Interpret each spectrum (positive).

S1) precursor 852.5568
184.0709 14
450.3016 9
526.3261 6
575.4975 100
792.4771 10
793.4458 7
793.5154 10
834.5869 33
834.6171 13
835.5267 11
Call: C43H83NO13P+; most likely C43H79O13P as [M+NH4]+. No structure assigned. Likely class: Glycerophospholipids. Retention 5.4 min.

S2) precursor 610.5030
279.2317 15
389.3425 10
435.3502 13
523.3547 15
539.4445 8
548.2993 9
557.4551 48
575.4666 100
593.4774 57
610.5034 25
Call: C36H68NO6+; most likely C36H64O6 as [M+NH4]+. No structure assigned. Retention 1.8 min.
Annotated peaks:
  279.2317 C18H31O2+
  389.3425 C26H45O2+
  435.3502 C27H47O4+
  539.4445 C36H59O3+
  557.4551 C36H61O4+
  575.4666 C36H63O5+
  593.4774 C36H65O6+
  610.5034 C36H68NO6+ (precursor)

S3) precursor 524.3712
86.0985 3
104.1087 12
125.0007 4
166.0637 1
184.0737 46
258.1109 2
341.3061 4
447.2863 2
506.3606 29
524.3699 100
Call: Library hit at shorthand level: LPC 18:0 | C26H54NO7P | [M+H]+. Class: lysophosphatidylcholine. Retention 2.3 min.
Annotated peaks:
  125.0007 C2H6O4P+
  166.0637 C5H13NO3P+
  184.0737 C5H15NO4P+
  341.3061 C21H41O3+
  447.2863 C23H44O6P+
  506.3606 C26H53NO6P+
  524.3699 C26H55NO7P+ (precursor)

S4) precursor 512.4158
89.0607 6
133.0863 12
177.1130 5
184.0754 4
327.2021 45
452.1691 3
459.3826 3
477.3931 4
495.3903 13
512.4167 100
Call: C26H58NO8+; most likely C26H54O8 as [M+NH4]+. No structure assigned. Likely class: Organooxygen compounds. Retention 1.7 min.
Ranked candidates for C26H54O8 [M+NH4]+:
  0.18 Dodecylheptaglycol, CCCCCCCCCCCCOCCOCCOCCOCCOCCOCCOCCO
  0.07 CCCCCCCCCCC(C)OCCOCCOCCOCCOCCOCCOCCO (in silico)
  0.06 CCCCCCCC(CCCC)OCCOCCOCCOCCOCCOCCOCCO
  0.69 not listed
Annotated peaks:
  89.0607 C4H9O2+
  133.0863 C6H13O3+
  177.1130 C8H17O4+
  327.2021 C14H31O8+
  495.3903 C26H55O8+
  512.4167 C26H58NO8+ (precursor)

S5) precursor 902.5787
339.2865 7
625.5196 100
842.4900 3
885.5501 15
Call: Lipid: PI 38:5 (C47H81O13P, [M+NH4]+). Only the total of carbons and double bonds is known. Retention 5.5 min.
Annotated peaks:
  885.5501 C47H82O13P+

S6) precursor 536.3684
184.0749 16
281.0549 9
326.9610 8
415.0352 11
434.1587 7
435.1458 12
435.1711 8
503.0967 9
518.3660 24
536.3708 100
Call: Level 3: LPC 19:1 | C27H54NO7P | [M+H]+. Retention 2.1 min.

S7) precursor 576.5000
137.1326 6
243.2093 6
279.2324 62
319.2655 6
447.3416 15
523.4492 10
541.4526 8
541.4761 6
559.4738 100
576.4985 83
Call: C36H66NO4+; most likely C36H62O4 as [M+NH4]+. No structure assigned. Retention 4.0 min.
Annotated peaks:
  137.1326 C10H17+
  243.2093 C18H27+
  279.2324 C18H31O2+
  319.2655 C21H35O2+
  523.4492 C36H59O2+
  559.4738 C36H63O4+
  576.4985 C36H66NO4+ (precursor)

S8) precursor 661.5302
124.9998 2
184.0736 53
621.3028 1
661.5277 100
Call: C36H74N2O6P+; most likely C36H73N2O6P as [M+H]+. No structure assigned. Likely class: Sphingolipids. Retention 4.6 min.
Annotated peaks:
  184.0736 C5H15NO4P+
  661.5277 C36H74N2O6P+ (precursor)

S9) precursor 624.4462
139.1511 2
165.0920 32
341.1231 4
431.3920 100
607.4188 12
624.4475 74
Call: C35H62NO8+; most likely C35H58O8 as [M+NH4]+. No structure assigned. Likely class: Prenol lipids. Retention 3.3 min.
Ranked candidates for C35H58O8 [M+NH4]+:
  0.23 Cc1c(C)c2c(c(C)c1OC1OC(C(=O)O)C(O)C(O)C1O)CCC(C)(CCCC(C)CCCC(C)CCCC(C)C)O2 (in silico)
  0.77 not listed
Annotated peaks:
  165.0920 C10H13O2+
  431.3920 C29H51O2+
  607.4188 C35H59O8+
  624.4475 C35H62NO8+ (precursor)

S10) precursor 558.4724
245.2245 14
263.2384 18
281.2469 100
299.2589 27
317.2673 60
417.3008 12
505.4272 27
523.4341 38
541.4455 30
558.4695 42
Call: Best ion formula, uncertain: C32H64NO6+. Retention 1.9 min.
Annotated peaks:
  263.2384 C18H31O+
  281.2469 C18H33O2+
  299.2589 C18H35O3+
  317.2673 C18H37O4+
  505.4272 C32H57O4+
  523.4341 C32H59O5+
  541.4455 C32H61O6+
  558.4695 C32H64NO6+ (precursor)

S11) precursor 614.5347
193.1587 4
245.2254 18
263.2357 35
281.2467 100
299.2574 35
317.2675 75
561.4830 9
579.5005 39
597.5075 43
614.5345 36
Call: C36H72NO6+; most likely C36H68O6 as [M+NH4]+. No structure assigned. Retention 2.9 min.
Annotated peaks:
  245.2254 C18H29+
  263.2357 C18H31O+
  281.2467 C18H33O2+
  299.2574 C18H35O3+
  317.2675 C18H37O4+
  579.5005 C36H67O5+
  597.5075 C36H69O6+
  614.5345 C36H72NO6+ (precursor)

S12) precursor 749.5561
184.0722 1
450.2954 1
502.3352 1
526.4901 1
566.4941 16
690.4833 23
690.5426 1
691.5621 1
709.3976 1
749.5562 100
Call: C41H79N2NaO6P+; most likely C41H79N2O6P as [M+Na]+. No structure assigned. Likely class: Sphingolipids. Retention 5.5 min.
Annotated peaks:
  690.4833 C38H70NNaO6P+
  749.5562 C41H79N2NaO6P+ (precursor)

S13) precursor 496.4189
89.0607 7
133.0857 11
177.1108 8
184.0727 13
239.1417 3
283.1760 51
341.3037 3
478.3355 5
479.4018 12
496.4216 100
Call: C26H58NO7+; most likely C26H54O7 as [M+NH4]+. No structure assigned. Retention 2.4 min.
Ranked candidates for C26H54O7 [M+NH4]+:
  0.48 3,6,9,12,15,18-Hexaoxadotriacontan-1-ol, CCCCCCCCCCCCCCOCCOCCOCCOCCOCCOCCO
  0.05 CCCCCCCCCCCCC(C)OCCOCCOCCOCCOCCOCCO (in silico)
  0.47 not listed
Annotated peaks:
  283.1760 C12H27O7+
  496.4216 C26H58NO7+ (precursor)

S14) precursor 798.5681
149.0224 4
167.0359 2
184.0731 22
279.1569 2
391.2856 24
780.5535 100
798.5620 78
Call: C44H81NO9P+; most likely C44H80NO9P as [M+H]+. No structure assigned. Likely class: Glycerophospholipids. Retention 3.9 min.
Annotated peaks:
  149.0224 C8H5O3+
  184.0731 C5H15NO4P+
  391.2856 C24H39O4+
  780.5535 C44H79NO8P+
  798.5620 C44H81NO9P+ (precursor)

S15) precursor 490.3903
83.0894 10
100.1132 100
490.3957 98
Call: Ion formula C30H52NO4+; adduct and structure open. Likely class: Steroids and steroid derivatives. Retention 3.5 min.
Annotated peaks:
  100.1132 C6H14N+
  490.3957 C30H52NO4+ (precursor)

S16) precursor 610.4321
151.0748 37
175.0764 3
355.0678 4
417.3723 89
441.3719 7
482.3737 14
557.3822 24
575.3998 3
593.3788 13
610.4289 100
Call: C34H60NO8+; most likely C34H56O8 as [M+NH4]+. No structure assigned. Likely class: Prenol lipids. Retention 3.1 min.
Ranked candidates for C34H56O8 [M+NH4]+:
  0.19 Cc1c(OC2OC(C(=O)O)C(O)C(O)C2O)cc2c(c1C)OC(C)(CCCC(C)CCCC(C)CCCC(C)C)CC2 (in silico)
  0.81 not listed
Annotated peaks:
  151.0748 C9H11O2+
  417.3723 C28H49O2+
  441.3719 C30H49O2+
  482.3737 C24H52NO8+
  557.3822 C34H53O6+
  610.4289 C34H60NO8+ (precursor)

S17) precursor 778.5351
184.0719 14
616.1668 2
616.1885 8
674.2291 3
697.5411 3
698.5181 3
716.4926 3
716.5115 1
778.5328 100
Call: Lipid: PC 36:6 (C44H76NO8P, [M+H]+). Retention 5.0 min.
Annotated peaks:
  698.5181 C39H73NO7P+
  778.5328 C44H77NO8P+ (precursor)

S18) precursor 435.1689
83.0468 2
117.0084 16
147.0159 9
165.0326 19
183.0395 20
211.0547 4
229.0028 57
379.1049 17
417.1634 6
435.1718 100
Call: C19H33O7P2+; most likely C19H32O7P2 as [M+H]+. No structure assigned. Likely class: Benzene and substituted derivatives. Retention 1.9 min.
Ranked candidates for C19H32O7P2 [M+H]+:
  0.20 CC(C)(C)c1ccc(OP2OCC(CO)(COP(O)O)CO2)c(C(C)(C)C)c1 (in silico)
  0.80 not listed
Annotated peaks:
  229.0028 C5H11O6P2+
  379.1049 C15H25O7P2+
  417.1634 C19H31O6P2+
  435.1718 C19H33O7P2+ (precursor)

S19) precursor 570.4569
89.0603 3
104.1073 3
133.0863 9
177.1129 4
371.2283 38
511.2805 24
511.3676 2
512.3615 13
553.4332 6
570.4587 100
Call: C29H64NO9+; most likely C29H60O9 as [M+NH4]+. No structure assigned. Retention 1.9 min.
Ranked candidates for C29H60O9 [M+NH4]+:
  0.23 CCCCCCCCCCCC(C)OCCOCCOCCOCCOCCOCCOCCOCCO
  0.06 CCCCCCCCCCCCCOCCOCCOCCOCCOCCOCCOCCOCCO
  0.03 CCCCCCC(CCCCCC)OCCOCCOCCOCCOCCOCCOCCOCCO (in silico)
  0.68 not listed
Annotated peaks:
  89.0603 C4H9O2+
  133.0863 C6H13O3+
  177.1129 C8H17O4+
  371.2283 C16H35O9+
  553.4332 C29H61O9+
  570.4587 C29H64NO9+ (precursor)

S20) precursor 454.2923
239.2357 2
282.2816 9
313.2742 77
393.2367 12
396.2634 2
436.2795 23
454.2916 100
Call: Lipid: LPE 16:0 (C21H44NO7P, [M+H]+). Branching and the place of the chain on the backbone are not determined. Retention 1.7 min.
Annotated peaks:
  282.2816 C18H36NO+
  313.2742 C19H37O3+
  454.2916 C21H45NO7P+ (precursor)

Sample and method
Run type: pooled QC
Method: positive ion mode
Study: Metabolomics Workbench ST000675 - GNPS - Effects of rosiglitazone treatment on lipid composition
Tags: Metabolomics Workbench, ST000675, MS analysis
